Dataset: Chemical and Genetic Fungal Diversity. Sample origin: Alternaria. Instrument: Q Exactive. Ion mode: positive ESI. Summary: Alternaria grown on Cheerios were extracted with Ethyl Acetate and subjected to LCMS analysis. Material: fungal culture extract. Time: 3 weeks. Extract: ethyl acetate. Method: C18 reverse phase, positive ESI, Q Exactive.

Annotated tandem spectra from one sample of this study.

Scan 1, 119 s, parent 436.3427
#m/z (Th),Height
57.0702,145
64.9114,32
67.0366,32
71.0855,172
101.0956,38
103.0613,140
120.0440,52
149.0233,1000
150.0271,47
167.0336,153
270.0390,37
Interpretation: C26H46NO4+; most likely C26H42O4 as [M+NH4]+. No structure assigned. Class: Benzene and substituted derivatives.
Chance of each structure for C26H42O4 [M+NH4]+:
- Dinonyl phthalate, CCCCCCCCCOC(=O)c1ccccc1C(=O)OCCCCCCCCC 0.11
- Octyl decyl phthalate, CCCCCCCCCCOC(=O)c1ccccc1C(=O)OCCCCCCCC 0.05
- 1-O-heptyl 2-O-undecyl benzene-1,2-dicarboxylate, CCCCCCCCCCCOC(=O)c1ccccc1C(=O)OCCCCCCC 0.04
- bis(2-ethylheptyl) benzene-1,2-dicarboxylate, CCCCCC(CC)COC(=O)c1ccccc1C(=O)OCC(CC)CCCCC 0.03
- not listed 0.77
Peak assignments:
- m/z 167.0336 C8H7O4+
- m/z 149.0233 C8H5O3+
- m/z 71.0855 C5H11+
- m/z 57.0702 C4H9+

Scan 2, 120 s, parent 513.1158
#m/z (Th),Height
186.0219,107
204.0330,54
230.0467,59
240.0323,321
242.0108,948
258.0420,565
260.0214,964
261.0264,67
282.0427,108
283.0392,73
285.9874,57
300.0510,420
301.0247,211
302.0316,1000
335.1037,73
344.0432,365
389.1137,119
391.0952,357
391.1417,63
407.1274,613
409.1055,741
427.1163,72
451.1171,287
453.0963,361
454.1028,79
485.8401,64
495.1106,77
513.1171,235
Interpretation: Unknown.

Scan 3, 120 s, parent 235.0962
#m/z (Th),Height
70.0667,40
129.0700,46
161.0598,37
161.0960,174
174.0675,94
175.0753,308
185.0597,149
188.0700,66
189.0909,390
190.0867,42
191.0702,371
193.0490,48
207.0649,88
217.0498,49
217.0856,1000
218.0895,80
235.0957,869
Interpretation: C13H15O4+; most likely C13H14O4 as [M+H]+. No structure assigned.
Peak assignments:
- m/z 235.0957 precursor
- m/z 217.0856 C13H13O3+
- m/z 207.0649 C11H11O4+
- m/z 193.0490 C10H9O4+
- m/z 191.0702 C11H11O3+
- m/z 189.0909 C12H13O2+
- m/z 185.0597 C12H9O2+
- m/z 175.0753 C11H11O2+
- m/z 161.0960 C11H13O+
- m/z 129.0700 C10H9+

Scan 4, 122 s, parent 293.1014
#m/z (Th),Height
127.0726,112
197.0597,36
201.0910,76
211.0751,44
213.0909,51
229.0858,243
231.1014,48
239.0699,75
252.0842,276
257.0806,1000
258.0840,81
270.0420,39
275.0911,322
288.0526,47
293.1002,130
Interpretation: Tentative: Altenuene (C15H16O6, [M+H]+), c1c(OC)cc2c(c1O)C(=O)OC1(C)CC(O)C(O)C=C21, or a close isomer.
Peak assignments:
- m/z 293.1002 precursor
- m/z 275.0911 C15H15O5+
- m/z 257.0806 C15H13O4+
- m/z 239.0699 C15H11O3+
- m/z 231.1014 C14H15O3+
- m/z 229.0858 C14H13O3+
- m/z 213.0909 C14H13O2+
- m/z 211.0751 C14H11O2+
- m/z 201.0910 C13H13O2+
- m/z 197.0597 C13H9O2+

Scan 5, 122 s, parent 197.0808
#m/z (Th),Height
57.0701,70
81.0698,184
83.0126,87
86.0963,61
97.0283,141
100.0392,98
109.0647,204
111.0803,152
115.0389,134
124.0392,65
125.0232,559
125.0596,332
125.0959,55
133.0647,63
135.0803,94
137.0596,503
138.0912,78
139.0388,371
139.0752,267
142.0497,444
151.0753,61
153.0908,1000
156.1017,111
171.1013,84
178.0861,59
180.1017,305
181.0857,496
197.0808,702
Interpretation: The ion is C10H13O4+.
Peak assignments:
- m/z 197.0808 precursor
- m/z 153.0908 C9H13O2+
- m/z 151.0753 C9H11O2+
- m/z 139.0752 C8H11O2+
- m/z 139.0388 C7H7O3+
- m/z 137.0596 C8H9O2+
- m/z 135.0803 C9H11O+
- m/z 133.0647 C9H9O+
- m/z 125.0959 C8H13O+
- m/z 125.0596 C7H9O2+
- m/z 125.0232 C6H5O3+
- m/z 115.0389 C5H7O3+
- m/z 111.0803 C7H11O+
- m/z 109.0647 C7H9O+
- m/z 97.0283 C5H5O2+
- m/z 83.0126 C4H3O2+
- m/z 81.0698 C6H9+
- m/z 57.0701 C4H9+
